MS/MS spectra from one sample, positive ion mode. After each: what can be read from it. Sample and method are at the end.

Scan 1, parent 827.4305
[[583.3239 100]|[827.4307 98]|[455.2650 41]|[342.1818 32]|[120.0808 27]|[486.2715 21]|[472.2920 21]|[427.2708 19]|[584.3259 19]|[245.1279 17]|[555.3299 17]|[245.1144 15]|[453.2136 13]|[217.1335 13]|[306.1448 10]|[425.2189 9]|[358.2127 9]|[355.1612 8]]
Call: Likely formula C40H58N8O11 ([M+H]+, ion C40H59N8O11+). Retention 218 s.
Annotated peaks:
827.4307 = C40H59N8O11+ (precursor)
358.2127 = C20H28N3O3+
342.1818 = C19H24N3O3+
245.1279 = C14H17N2O2+
217.1335 = C13H17N2O+
120.0808 = C8H10N+

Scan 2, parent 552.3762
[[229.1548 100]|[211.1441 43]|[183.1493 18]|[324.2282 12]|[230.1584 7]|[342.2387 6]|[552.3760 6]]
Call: Likely formula C28H49N5O6 ([M+H]+, ion C28H50N5O6+). Retention 234 s.
Annotated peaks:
552.3760 = C28H50N5O6+ (precursor)
342.2387 = C17H32N3O4+
324.2282 = C17H30N3O3+
229.1548 = C11H21N2O3+
211.1441 = C11H19N2O2+
183.1493 = C10H19N2O+
Chance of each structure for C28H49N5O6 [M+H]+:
CC(C)CC(N)C(=O)N1CCCC1C(=O)NC(CC(C)C)C(=O)N1CCCC1C(=O)NC(CC(C)C)C(=O)O 33%
CCC(C)C(N)C(=O)N1CCCC1C(=O)NC(C(=O)N1CCCC1C(=O)NC(C(=O)O)C(C)CC)C(C)CC (in silico) 10%
other 57%

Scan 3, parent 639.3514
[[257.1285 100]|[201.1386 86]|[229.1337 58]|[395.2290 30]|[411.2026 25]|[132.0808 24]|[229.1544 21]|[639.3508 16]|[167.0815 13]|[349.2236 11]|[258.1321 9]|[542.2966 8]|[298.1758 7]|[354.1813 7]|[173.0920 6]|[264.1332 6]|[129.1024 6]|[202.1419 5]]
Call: Likely formula C33H46N6O7 ([M+H]+, ion C33H47N6O7+). Retention 215 s.
Annotated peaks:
639.3508 = C33H47N6O7+ (precursor)
542.2966 = C28H40N5O6+ (C5H7NO lost)
411.2026 = C22H27N4O4+
395.2290 = C19H31N4O5+
354.1813 = C20H24N3O3+
298.1758 = C14H24N3O4+
257.1285 = C15H17N2O2+
229.1544 = C11H21N2O3+
229.1337 = C14H17N2O+
201.1386 = C13H17N2+
173.0920 = C7H13N2O3+
167.0815 = C8H11N2O2+
132.0808 = C9H10N+

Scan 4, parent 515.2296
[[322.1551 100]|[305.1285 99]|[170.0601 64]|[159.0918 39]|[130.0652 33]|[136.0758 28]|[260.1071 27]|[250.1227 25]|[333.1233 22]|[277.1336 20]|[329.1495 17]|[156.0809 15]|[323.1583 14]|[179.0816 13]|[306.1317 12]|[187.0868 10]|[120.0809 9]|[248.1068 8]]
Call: Likely formula C29H30N4O5 ([M+H]+, ion C29H31N4O5+). Retention 225 s.
Annotated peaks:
333.1233 = C20H17N2O3+ (C9H14N2O2 lost)
329.1495 = C18H21N2O4+ (C11H10N2O lost)
322.1551 = C19H20N3O2+ (C10H11NO3 lost)
305.1285 = C19H17N2O2+
277.1336 = C18H17N2O+
260.1071 = C18H14NO+
250.1227 = C17H16NO+
248.1068 = C17H14NO+
187.0868 = C11H11N2O+
179.0816 = C9H11N2O2+
170.0601 = C11H8NO+
159.0918 = C10H11N2+
156.0809 = C11H10N+
136.0758 = C8H10NO+
130.0652 = C9H8N+
120.0809 = C8H10N+
Chance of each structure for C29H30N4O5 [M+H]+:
NC(Cc1c[nH]c2ccccc12)C(=O)NC(Cc1ccc(O)cc1)C(=O)NC(Cc1ccccc1)C(=O)O 38%
NC(Cc1ccc(O)cc1)C(=O)NC(Cc1c[nH]c2ccccc12)C(=O)NC(Cc1ccccc1)C(=O)O 9%
other 53%

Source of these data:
Organism or sample type: Streptomyces sp.
Mass spectrometer: Q Exactive
Preparation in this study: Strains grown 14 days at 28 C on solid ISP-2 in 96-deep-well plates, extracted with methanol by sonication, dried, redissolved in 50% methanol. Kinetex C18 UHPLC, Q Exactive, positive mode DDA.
Run details: time: 14 days; method: C18 reversed phase, positive mode DDA, Q Exactive; medium: ISP-2 agar; material: culture extract; extract: methanol
Data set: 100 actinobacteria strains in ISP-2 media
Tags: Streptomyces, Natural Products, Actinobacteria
